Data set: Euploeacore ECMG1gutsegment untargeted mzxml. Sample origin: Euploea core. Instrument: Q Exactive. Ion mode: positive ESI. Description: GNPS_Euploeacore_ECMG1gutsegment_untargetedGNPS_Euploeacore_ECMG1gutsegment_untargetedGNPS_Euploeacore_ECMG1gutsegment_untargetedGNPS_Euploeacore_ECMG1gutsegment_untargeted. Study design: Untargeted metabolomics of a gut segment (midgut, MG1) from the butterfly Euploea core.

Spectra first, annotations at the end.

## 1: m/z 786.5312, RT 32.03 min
{184.073, 100}; {601.519, 53} = C39H69O4+; {216.901, 29}; {185.076, 15}; {405.890, 8}; {95.086, 8} = C7H11+; {81.070, 6} = C6H9+; {135.117, 5} = C10H15+; {341.305, 5} = C21H41O3+; {121.101, 5} = C9H13+; {216.907, 5}; {71.086, 5} = C5H11+; {93.071, 4}; {267.268, 4}
## 2: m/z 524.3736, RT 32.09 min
{184.073, 100} = C5H15NO4P+; {104.107, 61} = C5H14NO+; {524.371, 14} = C26H55NO7P+ (precursor); {506.361, 9} = C26H53NO6P+ loss of H2O; {405.317, 8}; {405.330, 8}; {304.365, 8}; {405.283, 7}; {405.222, 7}; {153.017, 6}; {86.097, 5} = C5H12N+; {509.280, 5}; {416.097, 5}; {76.037, 5}
## 3: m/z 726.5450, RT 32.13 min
{335.258, 100} = C21H35O3+; {392.292, 19} = C20H43NO4P+; {679.157, 14}; {81.070, 10} = C6H9+; {208.206, 10} = C14H26N+; {405.177, 8}; {95.086, 8} = C7H11+; {121.101, 7} = C9H13+; {405.210, 6}; {93.070, 6} = C7H9+; {294.315, 6} = C20H40N+; {673.099, 6}; {87.983, 6}; {442.449, 6}
## 4: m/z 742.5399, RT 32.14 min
{184.073, 100} = C5H15NO4P+; {601.519, 61} = C39H69O4+; {217.923, 57}; {405.487, 7}; {82.979, 6}; {109.101, 6} = C8H13+; {271.110, 6} = C13H20O4P+; {692.413, 6}; {82.983, 6}; {95.008, 6}; {79.887, 6}; {144.087, 6}; {219.261, 6}; {118.988, 5} = C3H4O3P+
## 5: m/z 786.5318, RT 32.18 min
{184.073, 100}; {217.095, 82}; {601.519, 68} = C39H69O4+; {185.077, 19}; {217.090, 11} = C16H11N+•; {405.360, 9} = C23H49O5+; {186.078, 8}; {405.393, 8}; {121.101, 7} = C9H13+; {81.071, 7} = C6H9+; {482.481, 7}; {538.380, 7}; {293.870, 7}; {66.079, 7}
## 6: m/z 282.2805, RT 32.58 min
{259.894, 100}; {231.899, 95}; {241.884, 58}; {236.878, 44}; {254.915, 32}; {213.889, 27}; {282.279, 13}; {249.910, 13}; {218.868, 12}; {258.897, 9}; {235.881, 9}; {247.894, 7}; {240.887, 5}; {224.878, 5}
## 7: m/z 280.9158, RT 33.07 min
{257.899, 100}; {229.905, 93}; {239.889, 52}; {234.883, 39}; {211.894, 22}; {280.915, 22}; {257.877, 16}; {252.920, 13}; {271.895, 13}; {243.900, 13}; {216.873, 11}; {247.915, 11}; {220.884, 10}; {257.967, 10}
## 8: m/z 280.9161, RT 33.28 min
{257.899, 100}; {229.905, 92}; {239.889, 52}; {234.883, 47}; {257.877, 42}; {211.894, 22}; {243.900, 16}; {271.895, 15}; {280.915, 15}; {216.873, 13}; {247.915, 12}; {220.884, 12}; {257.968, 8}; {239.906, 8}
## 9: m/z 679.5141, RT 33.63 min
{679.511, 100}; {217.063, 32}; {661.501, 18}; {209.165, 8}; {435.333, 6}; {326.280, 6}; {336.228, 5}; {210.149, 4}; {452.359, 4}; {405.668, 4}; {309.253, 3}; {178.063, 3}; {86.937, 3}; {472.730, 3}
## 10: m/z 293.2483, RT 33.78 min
{293.247, 100} = C19H33O2+ (precursor); {95.086, 83} = C7H11+; {123.117, 80} = C9H15+; {109.101, 71} = C8H13+; {81.070, 66} = C6H9+; {251.885, 44}; {137.132, 41} = C10H17+; {270.839, 38}; {252.873, 34}; {261.221, 30} = C18H29O+ loss of CH4O; {67.055, 30} = C5H7+; {226.893, 27}; {269.851, 26}; {251.914, 19}
## 11: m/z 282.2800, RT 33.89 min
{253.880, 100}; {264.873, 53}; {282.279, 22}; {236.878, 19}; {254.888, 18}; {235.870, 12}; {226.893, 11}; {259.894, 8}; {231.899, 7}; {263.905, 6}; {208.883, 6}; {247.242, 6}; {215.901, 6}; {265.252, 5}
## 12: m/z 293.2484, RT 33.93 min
{293.247, 100} = C19H33O2+ (precursor); {95.086, 87} = C7H11+; {123.117, 86} = C9H15+; {109.101, 81} = C8H13+; {81.070, 70} = C6H9+; {137.132, 42} = C10H17+; {270.839, 34}; {251.885, 32}; {252.873, 32}; {67.055, 31} = C5H7+; {261.221, 28} = C18H29O+ loss of CH4O; {226.893, 28}; {269.851, 17}; {243.211, 16} = C18H27+ loss of CH6O2
## 13: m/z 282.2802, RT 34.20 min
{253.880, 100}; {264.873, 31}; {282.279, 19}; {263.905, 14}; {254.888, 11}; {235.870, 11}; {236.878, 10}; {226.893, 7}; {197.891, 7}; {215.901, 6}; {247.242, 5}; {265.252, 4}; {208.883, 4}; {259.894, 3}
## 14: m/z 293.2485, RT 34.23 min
{293.247, 100} = C19H33O2+ (precursor); {109.101, 80} = C8H13+; {95.086, 80} = C7H11+; {123.117, 78} = C9H15+; {81.070, 76} = C6H9+; {270.839, 40}; {137.132, 38} = C10H17+; {261.221, 32} = C18H29O+ loss of CH4O; {67.055, 31} = C5H7+; {252.873, 26}; {226.893, 25}; {243.211, 20} = C18H27+ loss of CH6O2; {251.885, 19}; {208.883, 15}
## 15: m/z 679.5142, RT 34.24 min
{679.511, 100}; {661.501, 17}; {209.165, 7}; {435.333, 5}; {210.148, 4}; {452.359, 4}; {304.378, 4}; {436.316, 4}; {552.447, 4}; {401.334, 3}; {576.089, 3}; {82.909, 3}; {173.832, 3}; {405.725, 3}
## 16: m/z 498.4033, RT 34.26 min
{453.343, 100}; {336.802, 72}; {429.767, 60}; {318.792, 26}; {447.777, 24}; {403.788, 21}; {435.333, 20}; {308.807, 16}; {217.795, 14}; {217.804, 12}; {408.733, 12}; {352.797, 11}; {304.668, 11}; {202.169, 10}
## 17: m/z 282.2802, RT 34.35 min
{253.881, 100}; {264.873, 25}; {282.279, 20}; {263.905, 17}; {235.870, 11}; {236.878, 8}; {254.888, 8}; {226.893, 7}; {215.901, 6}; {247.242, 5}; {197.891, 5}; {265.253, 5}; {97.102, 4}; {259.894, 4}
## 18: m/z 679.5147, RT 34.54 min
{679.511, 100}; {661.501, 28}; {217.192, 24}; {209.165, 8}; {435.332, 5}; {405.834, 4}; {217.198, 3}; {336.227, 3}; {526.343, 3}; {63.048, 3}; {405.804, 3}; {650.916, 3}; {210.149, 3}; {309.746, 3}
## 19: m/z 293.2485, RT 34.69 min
{293.247, 100} = C19H33O2+ (precursor); {95.086, 99} = C7H11+; {123.117, 93} = C9H15+; {81.070, 90} = C6H9+; {109.101, 88} = C8H13+; {137.132, 42} = C10H17+; {270.839, 39}; {67.055, 38} = C5H7+; {261.221, 32} = C18H29O+ loss of CH4O; {243.211, 22} = C18H27+ loss of CH6O2; {226.893, 21}; {252.873, 18}; {173.132, 15}; {121.101, 14} = C9H13+
## 20: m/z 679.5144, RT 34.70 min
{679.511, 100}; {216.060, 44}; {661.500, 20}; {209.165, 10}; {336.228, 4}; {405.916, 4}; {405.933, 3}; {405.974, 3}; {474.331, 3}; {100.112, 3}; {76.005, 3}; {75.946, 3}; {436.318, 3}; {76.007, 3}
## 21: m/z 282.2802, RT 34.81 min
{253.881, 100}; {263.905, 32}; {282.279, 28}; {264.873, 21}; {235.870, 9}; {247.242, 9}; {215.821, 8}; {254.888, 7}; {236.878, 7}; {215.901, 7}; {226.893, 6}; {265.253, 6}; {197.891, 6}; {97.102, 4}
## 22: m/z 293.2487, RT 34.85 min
{293.247, 100} = C19H33O2+ (precursor); {95.086, 86} = C7H11+; {109.101, 84} = C8H13+; {123.117, 81} = C9H15+; {81.070, 75} = C6H9+; {137.132, 36} = C10H17+; {270.839, 33}; {67.055, 30} = C5H7+; {261.221, 28} = C18H29O+ loss of CH4O; {243.211, 21} = C18H27+ loss of CH6O2; {226.893, 18}; {151.148, 15} = C11H19+; {173.132, 14}; {135.117, 13} = C10H15+
## 23: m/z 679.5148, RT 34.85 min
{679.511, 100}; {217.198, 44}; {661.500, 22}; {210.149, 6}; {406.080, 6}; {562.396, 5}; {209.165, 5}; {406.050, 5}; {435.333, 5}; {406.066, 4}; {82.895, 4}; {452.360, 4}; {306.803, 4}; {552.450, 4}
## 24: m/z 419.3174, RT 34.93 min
{149.023, 100} = C8H5O3+; {71.086, 88} = C5H11+; {215.925, 54}; {85.102, 44} = C6H13+; {215.932, 35}; {57.071, 29} = C4H9+; {362.822, 13}; {167.034, 8} = C8H7O4+; {217.806, 8}; {391.824, 8}; {215.919, 7}; {215.910, 7}; {374.822, 7}; {404.700, 7}

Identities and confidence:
1 (786.5312): PS 36:3, C42H76NO10P, [M+H]+; phosphatidylserine by its class-specific fragments.
2 (524.3736): lysophosphatidylcholine; LPC 18:0; C26H54NO7P; [M+H]+.
3 (726.5450): Composition C41H77NO7P+; not identified further. Likely class: Glycerophospholipids.
4 (742.5399): Composition C41H77NO8P+; not identified further. Likely class: Glycerophospholipids.
5 (786.5318): Level 3: PS 36:3 | C42H76NO10P | [M+H]+.
6 (282.2805): No annotation.
7 (280.9158): Unassigned.
8 (280.9161): Unassigned.
9 (679.5141): Not annotated.
10 (293.2483): C19H33O2+; most likely C19H32O2 as [M+H]+. No structure assigned. Confidence 0.98.
11 (282.2800): Not annotated.
12 (293.2484): C19H33O2+; most likely C19H32O2 as [M+H]+. No structure assigned.
13 (282.2802): No annotation.
14 (293.2485): C19H33O2+; most likely C19H32O2 as [M+H]+. No structure assigned.
15 (679.5142): Unassigned.
16 (498.4033): Unassigned.
17 (282.2802): Unassigned.
18 (679.5147): Unknown.
19 (293.2485): C19H33O2+; most likely C19H32O2 as [M+H]+. No structure assigned. Confidence 0.99.
20 (679.5144): No annotation.
21 (282.2802): Not annotated.
22 (293.2487): C19H33O2+; most likely C19H32O2 as [M+H]+. No structure assigned. Confidence 0.99.
23 (679.5148): No annotation.
24 (419.3174): C26H43O4+; most likely C26H42O4 as [M+H]+. No structure assigned. Likely class: Benzene and substituted derivatives.
Candidates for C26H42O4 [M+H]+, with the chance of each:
  Maxacalcitol, C=C1C(=CC=C2CCCC3(C)C2CCC3C(C)OCCC(C)(C)O)CC(O)CC1O 0.35
  Diisononyl phthalate, CC(C)CCCCCCOC(=O)c1ccccc1C(=O)OCCCCCCC(C)C 0.10
  bis(4,6-dimethylheptyl) benzene-1,2-dicarboxylate, CC(C)CC(C)CCCOC(=O)c1ccccc1C(=O)OCCCC(C)CC(C)C 0.05
  Octyl decyl phthalate, CCCCCCCCCCOC(=O)c1ccccc1C(=O)OCCCCCCCC 0.04
  bis(3,4,5-trimethylhexyl) benzene-1,2-dicarboxylate, CC(C)C(C)C(C)CCOC(=O)c1ccccc1C(=O)OCCC(C)C(C)C(C)C 0.04
  none of these 0.42
